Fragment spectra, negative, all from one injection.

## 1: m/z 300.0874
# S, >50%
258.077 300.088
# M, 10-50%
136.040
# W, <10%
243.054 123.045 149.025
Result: Ion C16H14NO5-, likely [M-H]- of C16H15NO5; structure open. Class: Benzene and substituted derivatives. (p = 1.00).
Peaks:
123.045: C7H7O2-
136.040: C7H6NO2-
149.025: C8H5O3-
258.077: C14H12NO4-
300.088: C16H14NO5- (precursor)

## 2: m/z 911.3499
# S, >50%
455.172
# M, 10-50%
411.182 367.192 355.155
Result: Ion formula C50H55O16-; adduct and structure open. (p = 0.93).
Peaks:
355.155: C21H23O5-
367.192: C23H27O4-
411.182: C24H27O6-
455.172: C25H27O8-

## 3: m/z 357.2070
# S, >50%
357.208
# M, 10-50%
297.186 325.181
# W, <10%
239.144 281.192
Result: Ion formula C22H29O4-; adduct and structure open. (p = 1.00).
Peaks:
239.144: C17H19O-
281.192: C20H25O-
297.186: C20H25O2-
325.181: C21H25O3-
357.208: C22H29O4- (precursor)

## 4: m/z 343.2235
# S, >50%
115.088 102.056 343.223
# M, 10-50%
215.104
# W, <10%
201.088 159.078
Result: Ion formula probably C17H31N2O5-. (p = 0.66).
Peaks:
102.056: C4H8NO2-
115.088: C5H11N2O-
159.078: C6H11N2O3-
201.088: C8H13N2O4-
215.104: C9H15N2O4-
343.223: C17H31N2O5- (precursor)

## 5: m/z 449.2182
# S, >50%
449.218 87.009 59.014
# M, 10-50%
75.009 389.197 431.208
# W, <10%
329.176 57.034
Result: Ion formula C24H33O8-; adduct and structure open. (p = 1.00).
Peaks:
57.034: C3H5O-
59.014: C2H3O2-
75.009: C2H3O3-
87.009: C3H3O3-
329.176: C20H25O4-
389.197: C22H29O6-
431.208: C24H31O7-
449.218: C24H33O8- (precursor)

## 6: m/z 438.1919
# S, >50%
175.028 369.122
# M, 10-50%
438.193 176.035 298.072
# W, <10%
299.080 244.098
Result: Ion C25H28NO6-, likely [M-H]- of C25H29NO6; structure open. (p = 0.77).
Peaks:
175.028: C9H5NO3-•
176.035: C9H6NO3-
298.072: C16H12NO5-
369.122: C20H19NO6-•
438.193: C25H28NO6- (precursor)

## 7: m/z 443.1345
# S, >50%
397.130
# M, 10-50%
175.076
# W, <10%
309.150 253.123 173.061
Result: Ion formula C23H23O9-; adduct and structure open. (p = 1.00).
Peaks:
173.061: C11H9O2-
175.076: C11H11O2-
253.123: C17H17O2-
309.150: C20H21O3-
397.130: C22H21O7-

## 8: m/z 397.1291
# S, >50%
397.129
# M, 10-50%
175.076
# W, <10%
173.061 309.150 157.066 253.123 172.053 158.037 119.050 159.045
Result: Ion formula C22H21O7-; adduct and structure open. (p = 0.94).
Peaks:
119.050: C8H7O-
157.066: C11H9O-
158.037: C10H6O2-•
159.045: C10H7O2-
172.053: C11H8O2-•
173.061: C11H9O2-
175.076: C11H11O2-
253.123: C17H17O2-
309.150: C20H21O3-
397.129: C22H21O7- (precursor)

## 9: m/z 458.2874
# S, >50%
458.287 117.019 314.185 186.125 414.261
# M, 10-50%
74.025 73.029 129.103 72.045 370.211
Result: Ion C22H40N3O7-, likely [M-H]- of C22H41N3O7; structure open. (p = 0.97).
Peaks:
72.045: C3H6NO-
73.029: C3H5O2-
74.025: C2H4NO2-
117.019: C4H5O4-
129.103: C6H13N2O-
186.125: C8H16N3O2-
314.185: C15H26N2O5-•
370.211: C18H30N2O6-•
414.261: C20H36N3O6-
458.287: C22H40N3O7- (precursor)

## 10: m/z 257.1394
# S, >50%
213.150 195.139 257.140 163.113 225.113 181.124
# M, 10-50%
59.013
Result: Ion C13H21O5-, likely [M-H]- of C13H22O5; structure open. (p = 0.99).
Peaks:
59.013: C2H3O2-
163.113: C11H15O-
181.124: C11H17O2-
195.139: C12H19O2-
213.150: C12H21O3-
225.113: C12H17O4-
257.140: C13H21O5- (precursor)

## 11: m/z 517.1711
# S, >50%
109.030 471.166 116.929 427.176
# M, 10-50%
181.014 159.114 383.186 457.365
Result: Ion formula C26H29O11-; adduct and structure open. (p = 0.98).
Peaks:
109.030: C6H5O2-
181.014: C8H5O5-
383.186: C23H27O5-
427.176: C24H27O7-
471.166: C25H27O9-

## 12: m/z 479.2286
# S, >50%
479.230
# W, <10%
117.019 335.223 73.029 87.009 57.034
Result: Ion formula probably C25H35O9-. (p = 0.53).
Peaks:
57.034: C3H5O-
73.029: C3H5O2-
87.009: C3H3O3-
117.019: C4H5O4-
335.223: C20H31O4-
479.230: C25H35O9- (precursor)
